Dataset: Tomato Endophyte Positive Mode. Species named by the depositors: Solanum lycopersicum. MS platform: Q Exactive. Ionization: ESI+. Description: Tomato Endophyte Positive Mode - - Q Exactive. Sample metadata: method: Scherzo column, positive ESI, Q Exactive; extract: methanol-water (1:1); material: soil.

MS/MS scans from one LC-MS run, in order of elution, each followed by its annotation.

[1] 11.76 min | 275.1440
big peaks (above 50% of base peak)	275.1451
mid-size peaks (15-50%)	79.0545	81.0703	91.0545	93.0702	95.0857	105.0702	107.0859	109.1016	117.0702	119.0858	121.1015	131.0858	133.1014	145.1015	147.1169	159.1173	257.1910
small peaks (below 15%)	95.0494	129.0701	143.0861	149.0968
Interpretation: Level 4: C20H19O+.
Peaks: 79.0545: C6H7+ | 81.0703: C6H9+ | 91.0545: C7H7+ | 93.0702: C7H9+ | 95.0494: C6H7O+ | 95.0857: C7H11+ | 105.0702: C8H9+ | 107.0859: C8H11+ | 109.1016: C8H13+ | 117.0702: C9H9+ | 119.0858: C9H11+ | 121.1015: C9H13+ | 129.0701: C10H9+ | 131.0858: C10H11+ | 133.1014: C10H13+ | 143.0861: C11H11+ | 145.1015: C11H13+ | 149.0968: C10H13O+ | 159.1173: C12H15+ | 275.1451: precursor

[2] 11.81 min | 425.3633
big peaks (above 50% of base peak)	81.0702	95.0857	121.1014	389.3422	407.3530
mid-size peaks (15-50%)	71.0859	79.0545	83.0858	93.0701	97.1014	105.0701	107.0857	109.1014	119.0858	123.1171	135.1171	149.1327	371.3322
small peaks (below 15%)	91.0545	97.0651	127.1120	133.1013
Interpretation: The ion is C26H49O4+. Estimated probability 0.98.
Peaks: 71.0859: C5H11+ | 79.0545: C6H7+ | 81.0702: C6H9+ | 83.0858: C6H11+ | 91.0545: C7H7+ | 93.0701: C7H9+ | 95.0857: C7H11+ | 97.0651: C6H9O+ | 97.1014: C7H13+ | 105.0701: C8H9+ | 107.0857: C8H11+ | 109.1014: C8H13+ | 119.0858: C9H11+ | 121.1014: C9H13+ | 123.1171: C9H15+ | 127.1120: C8H15O+ | 133.1013: C10H13+ | 135.1171: C10H15+ | 149.1327: C11H17+ | 371.3322: C26H43O+ (loss of 3 H2O) | 389.3422: C26H45O2+ (loss of 2 H2O) | 407.3530: C26H47O3+ (loss of H2O)

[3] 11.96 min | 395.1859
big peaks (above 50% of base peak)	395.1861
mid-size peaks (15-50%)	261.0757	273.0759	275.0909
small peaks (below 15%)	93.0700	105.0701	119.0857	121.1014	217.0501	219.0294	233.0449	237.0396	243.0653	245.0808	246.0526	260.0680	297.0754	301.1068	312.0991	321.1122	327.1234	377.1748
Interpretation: The ion is best explained as C24H27O5+.
Peaks: 93.0700: C7H9+ | 105.0701: C8H9+ | 119.0857: C9H11+ | 121.1014: C9H13+ | 217.0501: C12H9O4+ | 219.0294: C11H7O5+ | 233.0449: C12H9O5+ | 243.0653: C14H11O4+ | 245.0808: C14H13O4+ | 246.0526: C13H10O5+• | 260.0680: C14H12O5+• | 261.0757: C14H13O5+ | 273.0759: C15H13O5+ | 275.0909: C15H15O5+ | 297.0754: C17H13O5+ (loss of C7H14) | 301.1068: C17H17O5+ (loss of C7H10) | 312.0991: C18H16O5+• | 321.1122: C20H17O4+ (loss of C4H10O) | 327.1234: C19H19O5+ (loss of C5H8) | 377.1748: C24H25O4+ (loss of H2O) | 395.1861: precursor

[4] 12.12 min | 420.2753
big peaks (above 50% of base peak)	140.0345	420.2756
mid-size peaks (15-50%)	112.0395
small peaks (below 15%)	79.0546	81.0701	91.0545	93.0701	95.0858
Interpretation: The ion is C24H38NO5+. Estimated probability 0.95.
Peaks: 95.0858: C7H11+ | 112.0395: C5H6NO2+ | 140.0345: C6H6NO3+ | 420.2756: precursor

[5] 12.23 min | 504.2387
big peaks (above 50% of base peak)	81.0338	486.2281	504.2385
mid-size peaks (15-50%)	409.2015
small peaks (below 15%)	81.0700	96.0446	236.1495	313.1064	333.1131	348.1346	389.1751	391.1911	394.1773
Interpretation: Precursor ion composition C30H34NO6+; no structure assigned.
Peaks: 81.0338: C5H5O+ | 81.0700: C6H9+ | 236.1495: C10H22NO5+ | 313.1064: C18H17O5+ | 389.1751: C25H25O4+ | 391.1911: C25H27O4+ | 409.2015: C25H29O5+ (loss of C5H5NO) | 486.2281: C30H32NO5+ (loss of H2O) | 504.2385: precursor

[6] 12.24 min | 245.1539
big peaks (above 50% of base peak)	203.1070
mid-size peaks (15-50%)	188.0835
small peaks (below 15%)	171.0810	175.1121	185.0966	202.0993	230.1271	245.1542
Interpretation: The ion is C16H21O2+. Estimated probability 1.00.
Peaks: 175.1121: C12H15O+ (loss of C4H6O) | 185.0966: C13H13O+ (loss of C3H8O) | 188.0835: C12H12O2+• | 203.1070: C13H15O2+ (loss of C3H6) | 245.1542: precursor

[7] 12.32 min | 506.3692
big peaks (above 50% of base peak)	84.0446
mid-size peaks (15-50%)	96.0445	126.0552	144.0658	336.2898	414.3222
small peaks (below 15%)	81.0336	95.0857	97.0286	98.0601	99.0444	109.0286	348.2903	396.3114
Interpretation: C26H52NO8+; most likely C26H51NO8 as [M+H]+. No structure assigned. Estimated probability 0.91.
Peaks: 84.0446: C4H6NO+ | 96.0445: C5H6NO+ | 126.0552: C6H8NO2+ | 144.0658: C6H10NO3+ | 396.3114: C23H42NO4+ | 414.3222: C23H44NO5+ (loss of C3H8O3)

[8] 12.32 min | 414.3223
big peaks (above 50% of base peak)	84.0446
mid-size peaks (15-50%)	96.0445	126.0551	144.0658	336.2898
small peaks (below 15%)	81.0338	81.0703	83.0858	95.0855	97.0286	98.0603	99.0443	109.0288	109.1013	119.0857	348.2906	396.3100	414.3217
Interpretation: The ion is C23H44NO5+. Estimated probability 1.00. Co-elutes with 7, which gives this ion as a fragment: possibly formed in the source.
Peaks: 84.0446: C4H6NO+ | 95.0855: C7H11+ | 96.0445: C5H6NO+ | 99.0443: C5H7O2+ | 109.0288: C6H5O2+ | 119.0857: C9H11+ | 126.0551: C6H8NO2+ | 144.0658: C6H10NO3+ | 336.2898: C21H38NO2+ (loss of C2H6O3) | 348.2906: C22H38NO2+ (loss of CH6O3) | 396.3100: C23H42NO4+ (loss of H2O) | 414.3217: precursor

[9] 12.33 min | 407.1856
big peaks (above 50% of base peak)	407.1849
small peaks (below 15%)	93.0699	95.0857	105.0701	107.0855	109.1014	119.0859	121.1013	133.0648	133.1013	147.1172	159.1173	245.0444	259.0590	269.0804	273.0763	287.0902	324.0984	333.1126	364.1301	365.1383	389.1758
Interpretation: The ion is C25H27O5+. Estimated probability 0.99.
Peaks: 93.0699: C7H9+ | 95.0857: C7H11+ | 105.0701: C8H9+ | 107.0855: C8H11+ | 109.1014: C8H13+ | 119.0859: C9H11+ | 121.1013: C9H13+ | 133.0648: C9H9O+ | 133.1013: C10H13+ | 147.1172: C11H15+ | 159.1173: C12H15+ | 245.0444: C13H9O5+ | 269.0804: C16H13O4+ | 273.0763: C15H13O5+ | 324.0984: C19H16O5+• | 333.1126: C21H17O4+ (loss of C4H10O) | 364.1301: C22H20O5+• | 365.1383: C22H21O5+ (loss of C3H6) | 389.1758: C25H25O4+ (loss of H2O) | 407.1849: precursor

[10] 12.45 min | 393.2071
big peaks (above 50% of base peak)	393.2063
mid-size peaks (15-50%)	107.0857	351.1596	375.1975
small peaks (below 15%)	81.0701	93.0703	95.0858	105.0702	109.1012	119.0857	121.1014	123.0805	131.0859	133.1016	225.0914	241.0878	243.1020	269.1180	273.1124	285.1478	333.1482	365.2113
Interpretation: Best ion formula, uncertain: C25H29O4+. Estimated probability 0.55.
Peaks: 81.0701: C6H9+ | 93.0703: C7H9+ | 95.0858: C7H11+ | 105.0702: C8H9+ | 107.0857: C8H11+ | 109.1012: C8H13+ | 119.0857: C9H11+ | 121.1014: C9H13+ | 123.0805: C8H11O+ | 131.0859: C10H11+ | 133.1016: C10H13+ | 225.0914: C15H13O2+ | 243.1020: C15H15O3+ | 269.1180: C17H17O3+ | 273.1124: C16H17O4+ | 285.1478: C18H21O3+ | 333.1482: C22H21O3+ (loss of C3H8O) | 351.1596: C22H23O4+ (loss of C3H6) | 365.2113: C24H29O3+ (loss of CO) | 375.1975: C25H27O3+ (loss of H2O) | 393.2063: precursor

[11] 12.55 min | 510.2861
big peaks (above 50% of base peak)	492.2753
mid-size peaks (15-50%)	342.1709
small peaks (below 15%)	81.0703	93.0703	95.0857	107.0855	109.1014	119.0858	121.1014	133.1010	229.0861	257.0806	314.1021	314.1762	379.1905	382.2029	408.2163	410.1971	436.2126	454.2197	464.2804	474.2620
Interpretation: The ion is C30H40NO6+. Estimated probability 0.97.
Peaks: 81.0703: C6H9+ | 93.0703: C7H9+ | 95.0857: C7H11+ | 109.1014: C8H13+ | 119.0858: C9H11+ | 121.1014: C9H13+ | 257.0806: C15H13O4+ | 314.1021: C17H16NO5+ | 342.1709: C20H24NO4+ | 382.2029: C23H28NO4+ | 408.2163: C25H30NO4+ | 410.1971: C24H28NO5+ | 436.2126: C26H30NO5+ (loss of C4H10O) | 464.2804: C29H38NO4+ (loss of CH2O2) | 492.2753: C30H38NO5+ (loss of H2O)

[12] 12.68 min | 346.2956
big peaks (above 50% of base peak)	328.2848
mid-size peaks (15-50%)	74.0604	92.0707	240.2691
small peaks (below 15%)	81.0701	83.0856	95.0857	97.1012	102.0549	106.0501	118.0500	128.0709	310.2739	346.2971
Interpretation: C19H40NO4+; most likely C19H39NO4 as [M+H]+. No structure assigned. Estimated probability 0.99.
Ranked candidates for C19H39NO4 [M+H]+: CCCCCCCCCCCCCCC(O)C(=O)NC(CO)CO (in silico) (0.16) | other (0.84)
Peaks: 74.0604: C3H8NO+ | 83.0856: C6H11+ | 92.0707: C3H10NO2+ | 97.1012: C7H13+ | 102.0549: C4H8NO2+ | 106.0501: C3H8NO3+ | 118.0500: C4H8NO3+ | 240.2691: C16H34N+ | 310.2739: C19H36NO2+ (loss of 2 H2O) | 328.2848: C19H38NO3+ (loss of H2O) | 346.2971: precursor

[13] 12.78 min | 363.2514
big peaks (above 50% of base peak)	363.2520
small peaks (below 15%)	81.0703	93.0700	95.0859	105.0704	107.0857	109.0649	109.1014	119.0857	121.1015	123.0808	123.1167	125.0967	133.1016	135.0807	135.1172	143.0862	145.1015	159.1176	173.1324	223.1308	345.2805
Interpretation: The ion is C22H35O4+. Estimated probability 1.00.
Peaks: 81.0703: C6H9+ | 93.0700: C7H9+ | 95.0859: C7H11+ | 105.0704: C8H9+ | 107.0857: C8H11+ | 109.0649: C7H9O+ | 109.1014: C8H13+ | 119.0857: C9H11+ | 121.1015: C9H13+ | 123.0808: C8H11O+ | 123.1167: C9H15+ | 125.0967: C8H13O+ | 133.1016: C10H13+ | 135.0807: C9H11O+ | 135.1172: C10H15+ | 143.0862: C11H11+ | 145.1015: C11H13+ | 159.1176: C12H15+ | 173.1324: C13H17+ | 363.2520: precursor

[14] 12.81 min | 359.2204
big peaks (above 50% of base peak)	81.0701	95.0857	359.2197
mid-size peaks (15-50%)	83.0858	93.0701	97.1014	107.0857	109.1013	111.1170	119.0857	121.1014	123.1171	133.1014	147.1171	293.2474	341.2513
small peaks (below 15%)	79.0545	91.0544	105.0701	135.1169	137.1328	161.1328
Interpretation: C20H32NaO4+; most likely C20H32O4 as [M+Na]+. No structure assigned. Estimated probability 0.91.
Peaks: 79.0545: C6H7+ | 81.0701: C6H9+ | 83.0858: C6H11+ | 91.0544: C7H7+ | 93.0701: C7H9+ | 95.0857: C7H11+ | 97.1014: C7H13+ | 105.0701: C8H9+ | 107.0857: C8H11+ | 109.1013: C8H13+ | 111.1170: C8H15+ | 119.0857: C9H11+ | 121.1014: C9H13+ | 123.1171: C9H15+ | 133.1014: C10H13+ | 135.1169: C10H15+ | 137.1328: C10H17+ | 147.1171: C11H15+ | 161.1328: C12H17+ | 359.2197: precursor

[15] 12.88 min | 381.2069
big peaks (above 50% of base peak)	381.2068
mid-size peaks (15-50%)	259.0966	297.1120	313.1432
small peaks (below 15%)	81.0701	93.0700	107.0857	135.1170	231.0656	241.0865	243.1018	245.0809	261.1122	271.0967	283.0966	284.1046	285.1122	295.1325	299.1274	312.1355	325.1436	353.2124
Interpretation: Best ion formula, uncertain: C24H29O4+. Estimated probability 0.64.
Peaks: 81.0701: C6H9+ | 93.0700: C7H9+ | 107.0857: C8H11+ | 135.1170: C10H15+ | 231.0656: C13H11O4+ | 241.0865: C15H13O3+ | 243.1018: C15H15O3+ | 245.0809: C14H13O4+ | 259.0966: C15H15O4+ | 261.1122: C15H17O4+ | 271.0967: C16H15O4+ | 283.0966: C17H15O4+ (loss of C7H14) | 284.1046: C17H16O4+• | 285.1122: C17H17O4+ (loss of C7H12) | 295.1325: C19H19O3+ (loss of C5H10O) | 297.1120: C18H17O4+ (loss of C6H12) | 299.1274: C18H19O4+ (loss of C6H10) | 312.1355: C19H20O4+• | 313.1432: C19H21O4+ (loss of C5H8) | 325.1436: C20H21O4+ (loss of C4H8) | 353.2124: C23H29O3+ (loss of CO) | 381.2068: precursor

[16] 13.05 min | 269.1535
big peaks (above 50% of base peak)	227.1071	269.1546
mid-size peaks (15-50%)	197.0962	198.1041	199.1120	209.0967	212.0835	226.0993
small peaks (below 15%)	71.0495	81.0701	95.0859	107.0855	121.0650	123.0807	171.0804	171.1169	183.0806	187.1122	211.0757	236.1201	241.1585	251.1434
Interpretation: The ion is C18H21O2+. Estimated probability 0.99.
Peaks: 71.0495: C4H7O+ | 81.0701: C6H9+ | 95.0859: C7H11+ | 107.0855: C8H11+ | 121.0650: C8H9O+ | 123.0807: C8H11O+ | 171.0804: C12H11O+ (loss of C6H10O) | 171.1169: C13H15+ (loss of C5H6O2) | 183.0806: C13H11O+ (loss of C5H10O) | 187.1122: C13H15O+ (loss of C5H6O) | 197.0962: C14H13O+ (loss of C4H8O) | 198.1041: C14H14O+• | 199.1120: C14H15O+ (loss of C4H6O) | 209.0967: C15H13O+ (loss of C3H8O) | 211.0757: C14H11O2+ (loss of C4H10) | 212.0835: C14H12O2+• | 226.0993: C15H14O2+• | 227.1071: C15H15O2+ (loss of C3H6) | 236.1201: C17H16O+• | 241.1585: C17H21O+ (loss of CO) | 251.1434: C18H19O+ (loss of H2O) | 269.1546: precursor

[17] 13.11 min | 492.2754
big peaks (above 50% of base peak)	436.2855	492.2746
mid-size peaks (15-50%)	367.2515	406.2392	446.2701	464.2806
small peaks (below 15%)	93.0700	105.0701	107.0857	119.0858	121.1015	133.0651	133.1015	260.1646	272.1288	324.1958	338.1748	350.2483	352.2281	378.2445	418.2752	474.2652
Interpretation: Best ion formula, uncertain: C30H38NO5+. Estimated probability 0.54.
Peaks: 93.0700: C7H9+ | 105.0701: C8H9+ | 107.0857: C8H11+ | 119.0858: C9H11+ | 121.1015: C9H13+ | 133.0651: C9H9O+ | 133.1015: C10H13+ | 260.1646: C16H22NO2+ | 272.1288: C16H18NO3+ | 324.1958: C21H26NO2+ | 338.1748: C21H24NO3+ | 350.2483: C24H32NO+ | 352.2281: C23H30NO2+ | 367.2515: C24H33NO2+• | 378.2445: C25H32NO2+ | 406.2392: C26H32NO3+ (loss of C4H6O2) | 418.2752: C28H36NO2+ (loss of C2H2O3) | 436.2855: C28H38NO3+ (loss of C2O2) | 446.2701: C29H36NO3+ (loss of CH2O2) | 464.2806: C29H38NO4+ (loss of CO) | 474.2652: C30H36NO4+ (loss of H2O) | 492.2746: precursor

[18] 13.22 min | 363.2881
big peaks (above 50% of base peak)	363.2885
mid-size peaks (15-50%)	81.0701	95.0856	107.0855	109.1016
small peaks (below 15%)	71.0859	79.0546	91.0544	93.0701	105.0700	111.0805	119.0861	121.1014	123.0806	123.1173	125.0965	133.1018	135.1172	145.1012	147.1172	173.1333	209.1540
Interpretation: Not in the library, but it fragments like FA 20:3 offset by +56.0262 = +C3H4O. Formula C23H38O3, [M+H]+. The formula is firmer than the structure.
Peaks: 79.0546: C6H7+ | 81.0701: C6H9+ | 91.0544: C7H7+ | 93.0701: C7H9+ | 95.0856: C7H11+ | 105.0700: C8H9+ | 107.0855: C8H11+ | 109.1016: C8H13+ | 111.0805: C7H11O+ | 119.0861: C9H11+ | 121.1014: C9H13+ | 123.0806: C8H11O+ | 123.1173: C9H15+ | 125.0965: C8H13O+ | 133.1018: C10H13+ | 135.1172: C10H15+ | 145.1012: C11H13+ | 147.1172: C11H15+ | 173.1333: C13H17+ | 363.2885: precursor

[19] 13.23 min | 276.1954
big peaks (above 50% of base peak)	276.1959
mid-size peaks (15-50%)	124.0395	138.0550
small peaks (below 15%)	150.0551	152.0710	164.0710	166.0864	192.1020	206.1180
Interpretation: C17H26NO2+; most likely C17H25NO2 as [M+H]+. No structure assigned. Estimated probability 0.92.
Ranked candidates for C17H25NO2 [M+H]+: CCC1Oc2cc[nH]c(=O)c2C2C(C)CC(C)CC12C (0.20) | CC1CC(C)C2c3c(ccn(O)c3=O)CC(C)C2(C)C1 (0.09) | other (0.71)
Peaks: 124.0395: C6H6NO2+ | 138.0550: C7H8NO2+ | 152.0710: C8H10NO2+ | 166.0864: C9H12NO2+ | 192.1020: C11H14NO2+ (loss of C6H12) | 276.1959: precursor

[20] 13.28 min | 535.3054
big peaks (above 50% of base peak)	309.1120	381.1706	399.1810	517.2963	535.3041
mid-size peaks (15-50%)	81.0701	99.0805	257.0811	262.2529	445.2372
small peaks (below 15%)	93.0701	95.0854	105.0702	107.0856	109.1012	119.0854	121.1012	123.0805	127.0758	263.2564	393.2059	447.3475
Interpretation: Best ion formula, uncertain: C33H43O6+. Estimated probability 0.57.
Peaks: 81.0701: C6H9+ | 93.0701: C7H9+ | 95.0854: C7H11+ | 99.0805: C6H11O+ | 105.0702: C8H9+ | 107.0856: C8H11+ | 109.1012: C8H13+ | 119.0854: C9H11+ | 121.1012: C9H13+ | 123.0805: C8H11O+ | 127.0758: C7H11O2+ | 257.0811: C15H13O4+ | 309.1120: C19H17O4+ | 381.1706: C23H25O5+ | 393.2059: C25H29O4+ | 399.1810: C23H27O6+ | 445.2372: C29H33O4+ (loss of C4H10O2) | 517.2963: C33H41O5+ (loss of H2O) | 535.3041: precursor

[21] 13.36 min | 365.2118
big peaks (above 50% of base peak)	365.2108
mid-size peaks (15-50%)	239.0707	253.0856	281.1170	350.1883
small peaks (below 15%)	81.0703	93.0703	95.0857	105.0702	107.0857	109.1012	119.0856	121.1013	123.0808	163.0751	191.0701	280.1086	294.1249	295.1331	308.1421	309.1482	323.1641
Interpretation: Best ion formula, uncertain: C24H29O3+. Estimated probability 0.55.
Peaks: 81.0703: C6H9+ | 93.0703: C7H9+ | 95.0857: C7H11+ | 105.0702: C8H9+ | 107.0857: C8H11+ | 109.1012: C8H13+ | 119.0856: C9H11+ | 121.1013: C9H13+ | 123.0808: C8H11O+ | 163.0751: C10H11O2+ | 191.0701: C11H11O3+ | 239.0707: C15H11O3+ | 253.0856: C16H13O3+ | 280.1086: C18H16O3+• | 281.1170: C18H17O3+ (loss of C6H12) | 294.1249: C19H18O3+• | 295.1331: C19H19O3+ (loss of C5H10) | 308.1421: C20H20O3+• | 309.1482: C20H21O3+ (loss of C4H8) | 323.1641: C21H23O3+ (loss of C3H6) | 350.1883: C23H26O3+• | 365.2108: precursor

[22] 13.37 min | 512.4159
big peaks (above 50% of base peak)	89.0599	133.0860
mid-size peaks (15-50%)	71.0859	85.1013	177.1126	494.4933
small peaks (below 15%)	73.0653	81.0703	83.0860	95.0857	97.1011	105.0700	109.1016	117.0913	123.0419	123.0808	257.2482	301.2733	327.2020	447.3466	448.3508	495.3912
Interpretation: C26H58NO8+; most likely C26H54O8 as [M+NH4]+. No structure assigned. Estimated probability 0.99.
Ranked candidates for C26H54O8 [M+NH4]+: Dodecylheptaglycol, CCCCCCCCCCCCOCCOCCOCCOCCOCCOCCOCCO (0.45) | other (0.55)
Peaks: 71.0859: C5H11+ | 73.0653: C4H9O+ | 81.0703: C6H9+ | 83.0860: C6H11+ | 85.1013: C6H13+ | 89.0599: C4H9O2+ | 95.0857: C7H11+ | 97.1011: C7H13+ | 105.0700: C8H9+ | 109.1016: C8H13+ | 123.0808: C8H11O+ | 133.0860: C6H13O3+ | 177.1126: C8H17O4+ | 257.2482: C16H33O2+ | 327.2020: C14H31O8+ | 495.3912: C26H55O8+ (loss of NH3)

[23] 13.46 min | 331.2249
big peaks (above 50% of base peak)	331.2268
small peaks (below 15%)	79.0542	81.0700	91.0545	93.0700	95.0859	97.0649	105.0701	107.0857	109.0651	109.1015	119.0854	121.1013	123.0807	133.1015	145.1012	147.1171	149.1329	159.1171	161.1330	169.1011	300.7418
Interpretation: The ion is C19H32NaO3+. Another ion of the same compound would help confirm this. Estimated probability 0.98.
Peaks: 79.0542: C6H7+ | 81.0700: C6H9+ | 91.0545: C7H7+ | 93.0700: C7H9+ | 95.0859: C7H11+ | 97.0649: C6H9O+ | 105.0701: C8H9+ | 107.0857: C8H11+ | 109.0651: C7H9O+ | 109.1015: C8H13+ | 119.0854: C9H11+ | 121.1013: C9H13+ | 123.0807: C8H11O+ | 133.1015: C10H13+ | 145.1012: C11H13+ | 147.1171: C11H15+ | 149.1329: C11H17+ | 159.1171: C12H15+ | 161.1330: C12H17+ | 169.1011: C13H13+ | 331.2268: precursor

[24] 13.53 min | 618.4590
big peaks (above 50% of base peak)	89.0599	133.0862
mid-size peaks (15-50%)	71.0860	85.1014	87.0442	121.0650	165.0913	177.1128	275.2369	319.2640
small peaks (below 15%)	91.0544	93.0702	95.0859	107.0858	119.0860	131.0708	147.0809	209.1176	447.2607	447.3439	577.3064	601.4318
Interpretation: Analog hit: Nonoxynol-9 | CCCCCCCCCc1ccc(OCCOCCOCCOCCOCCOCCOCCOCCOCCO)cc1 | [M+NH4]+ | delta -15.9949 | -O. Ion C33H64NO9+, neutral C33H60O9. Most simply one oxygen fewer (a deoxy form), position undetermined. The formula is firmer than the structure.
Peaks: 71.0860: C5H11+ | 85.1014: C6H13+ | 87.0442: C4H7O2+ | 91.0544: C7H7+ | 93.0702: C7H9+ | 119.0860: C9H11+ | 121.0650: C8H9O+ | 131.0708: C6H11O3+ | 147.0809: C10H11O+ | 165.0913: C10H13O2+ | 209.1176: C12H17O3+ | 275.2369: C19H31O+ | 319.2640: C21H35O2+ | 601.4318: C33H61O9+ (loss of NH3)

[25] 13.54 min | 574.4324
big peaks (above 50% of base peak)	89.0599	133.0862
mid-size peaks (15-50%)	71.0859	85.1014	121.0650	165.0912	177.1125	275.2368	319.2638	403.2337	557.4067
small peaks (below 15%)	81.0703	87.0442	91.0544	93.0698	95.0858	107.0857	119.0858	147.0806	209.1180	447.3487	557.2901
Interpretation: C31H60NO8+; most likely C31H56O8 as [M+NH4]+. No structure assigned. Estimated probability 0.96.
Ranked candidates for C31H56O8 [M+NH4]+: CCCCCCCCCCCc1ccc(OCCOCCOCCOCCOCCOCCOCCO)cc1 (in silico) (0.15) | other (0.85)
Peaks: 71.0859: C5H11+ | 81.0703: C6H9+ | 85.1014: C6H13+ | 87.0442: C4H7O2+ | 91.0544: C7H7+ | 93.0698: C7H9+ | 95.0858: C7H11+ | 107.0857: C8H11+ | 119.0858: C9H11+ | 121.0650: C8H9O+ | 147.0806: C10H11O+ | 165.0912: C10H13O2+ | 209.1180: C12H17O3+ | 275.2368: C19H31O+ | 403.2337: C20H35O8+ | 447.3487: C28H47O4+ | 557.4067: C31H57O8+ (loss of NH3)
